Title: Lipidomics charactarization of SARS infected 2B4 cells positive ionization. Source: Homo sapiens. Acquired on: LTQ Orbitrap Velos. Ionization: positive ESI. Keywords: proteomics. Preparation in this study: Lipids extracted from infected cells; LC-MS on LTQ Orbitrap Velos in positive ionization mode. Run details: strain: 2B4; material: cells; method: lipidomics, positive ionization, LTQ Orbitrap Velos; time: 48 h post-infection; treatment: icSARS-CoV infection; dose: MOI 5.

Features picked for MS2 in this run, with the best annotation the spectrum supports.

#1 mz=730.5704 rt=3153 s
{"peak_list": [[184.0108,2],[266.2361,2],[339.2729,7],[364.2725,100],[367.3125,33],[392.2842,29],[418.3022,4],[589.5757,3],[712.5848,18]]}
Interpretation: The ion is C41H81NO7P+. Class: Glycerophospholipids. (p = 0.98)

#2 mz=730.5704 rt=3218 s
{"peak_list": [[339.2923,24],[364.2627,7,"C25H34NO+"],[367.3210,2],[392.2814,100],[392.9160,4],[420.3188,1],[712.6150,14]]}
Interpretation: The ion is C41H81NO7P+. Class: Glycerophospholipids. (p = 0.96)

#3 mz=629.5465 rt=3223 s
{"peak_list": [[95.0852,19,"C7H11+"],[109.1006,13,"C8H13+"],[121.1006,15,"C9H13+"],[131.0849,11,"C10H11+"],[159.1162,13,"C12H15+"],[173.1317,13,"C13H17+"],[201.1627,25,"C15H21+"],[215.1783,22,"C16H23+"],[264.2674,13],[295.2406,24,"C22H31+"],[313.2510,100,"C22H33O+"],[331.2616,10,"C22H35O2+"],[387.2871,21,"C25H39O3+"],[629.5453,41,"C41H73O4+ (precursor)"]]}
Interpretation: The ion is C41H73O4+. Class: Glycerolipids. (p = 1.00)

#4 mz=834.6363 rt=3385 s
{"peak_list": [[91.0539,6,"C7H7+"],[93.0695,6,"C7H9+"],[95.0852,7,"C7H11+"],[105.0694,6,"C8H9+"],[119.0850,10,"C9H11+"],[121.1006,7,"C9H13+"],[129.0540,6,"C6H9O3+"],[133.1006,8,"C10H13+"],[184.0725,100,"C5H15NO4P+"],[185.0761,7],[203.1783,11,"C15H23+"],[361.2717,41,"C23H37O3+"],[376.3918,16,"C26H50N+"],[474.3683,30,"C26H53NO4P+"]]}
Interpretation: The ion is C49H89NO7P+. (p = 0.93)

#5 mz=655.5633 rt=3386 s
{"peak_list": [[95.0851,12,"C7H11+"],[109.1006,10,"C8H13+"],[121.1006,10,"C9H13+"],[133.1005,10,"C10H13+"],[161.1316,10,"C12H17+"],[173.1317,10,"C13H17+"],[213.1627,16,"C16H21+"],[227.1783,16,"C17H23+"],[269.2252,28,"C20H29+"],[283.2407,16,"C21H31+"],[293.2248,51,"C22H29+"],[311.2355,100,"C22H31O+"],[329.2458,11,"C22H33O2+"],[655.5626,60,"C43H75O4+ (precursor)"]]}
Interpretation: The ion is C43H75O4+. Class: Glycerolipids. (p = 0.99)

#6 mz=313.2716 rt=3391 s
{"peak_list": [[95.0852,26,"C7H11+"],[97.1009,9,"C7H13+"],[103.0750,4,"C5H11O2+"],[109.1007,17,"C8H13+"],[111.1164,2,"C8H15+"],[117.0906,2,"C6H13O2+"],[123.1164,9,"C9H15+"],[137.1318,4,"C10H17+"],[151.1477,1,"C11H19+"],[187.1687,1,"C11H23O2+"],[221.2257,1,"C16H29+ (C3H8O3 lost)"],[239.2360,5,"C16H31O+ (C3H6O2 lost)"],[257.2464,17,"C16H33O2+ (C3H4O lost)"],[313.2725,100,"C19H37O3+ (precursor)"]]}
Interpretation: The ion is C19H37O3+. Class: Glycerolipids. (p = 1.00)

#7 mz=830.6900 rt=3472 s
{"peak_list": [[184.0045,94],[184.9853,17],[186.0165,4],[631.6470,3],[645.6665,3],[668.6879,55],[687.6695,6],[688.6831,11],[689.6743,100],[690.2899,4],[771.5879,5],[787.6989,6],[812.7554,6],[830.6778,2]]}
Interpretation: No annotation.

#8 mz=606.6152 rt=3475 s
{"peak_list": [[95.0852,5,"C7H11+"],[97.1009,4,"C7H13+"],[109.1008,4,"C8H13+"],[111.1164,2],[121.1007,1,"C9H13+"],[123.1164,2,"C9H15+"],[135.1163,1,"C10H15+"],[264.2678,3,"C18H34N+"],[265.2707,4],[266.2833,100,"C18H36N+"],[284.2939,14,"C18H38NO+"],[340.3560,36,"C22H46NO+"],[588.6057,36,"C40H78NO+ (H2O lost)"]]}
Interpretation: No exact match. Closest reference: Cer 40:1;O2 ([M+H]+ 622.6133), shifted by -15.9949 (-O). Formula C40H79NO2, [M+H]+. Most simply one oxygen fewer (a deoxy form), position undetermined. The scaffold is a hypothesis.

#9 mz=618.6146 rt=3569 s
{"peak_list": [[95.0852,1],[97.1008,1],[109.1008,1],[238.2521,2],[250.2519,15,"C17H32N+"],[252.2675,28,"C17H34N+"],[264.2675,100,"C18H34N+"],[268.2624,3],[278.2831,3],[282.2780,19,"C18H36NO+"],[354.3713,3],[600.6061,2],[618.6140,2,"C41H80NO2+ (precursor)"]]}
Interpretation: ceramide; Cer 18:1;O2/23:0; C41H81NO3; [M+H-H2O]+.

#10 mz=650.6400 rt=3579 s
{"peak_list": [[95.0853,7,"C7H11+"],[252.2675,18,"C17H34N+"],[253.2709,17],[264.2677,59,"C18H34N+"],[265.2710,58],[266.2840,75,"C18H36N+"],[282.2782,29,"C18H36NO+"],[283.2814,14],[284.2944,18,"C18H38NO+"],[368.3872,8,"C24H50NO+"],[384.3821,12,"C24H50NO2+"],[614.6210,6,"C42H80NO+ (2 H2O lost)"],[632.6309,100,"C42H82NO2+ (H2O lost)"],[650.6420,43,"C42H84NO3+ (precursor)"]]}
Interpretation: Cer 18:1;O2/24:0, C42H83NO3, [M+H]+; ceramide by its class-specific fragments.

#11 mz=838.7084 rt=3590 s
{"peak_list": [[184.0726,6],[252.2674,3],[264.2675,15,"C18H34N+"],[280.2986,19,"C19H38N+"],[292.2986,100,"C20H38N+"],[294.3141,2],[310.3091,8,"C20H40NO+"],[384.3818,3],[646.6470,2],[654.6129,2],[655.6163,2],[658.6471,12,"C44H84NO2+"],[660.6624,6,"C44H86NO2+"],[676.6579,3]]}
Interpretation: C50H96NO8+; most likely C50H95NO8 as [M+H]+. No structure assigned. Class: Sphingolipids. (p = 0.98)

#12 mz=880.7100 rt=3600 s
{"peak_list": [[104.1066,1],[124.9994,2],[184.0726,100,"C5H15NO4P+"],[185.0766,2],[880.7075,34,"C52H99NO7P+ (precursor)"]]}
Interpretation: [M+H]+ of PC O-44:4, C52H98NO7P. (p = 0.91)
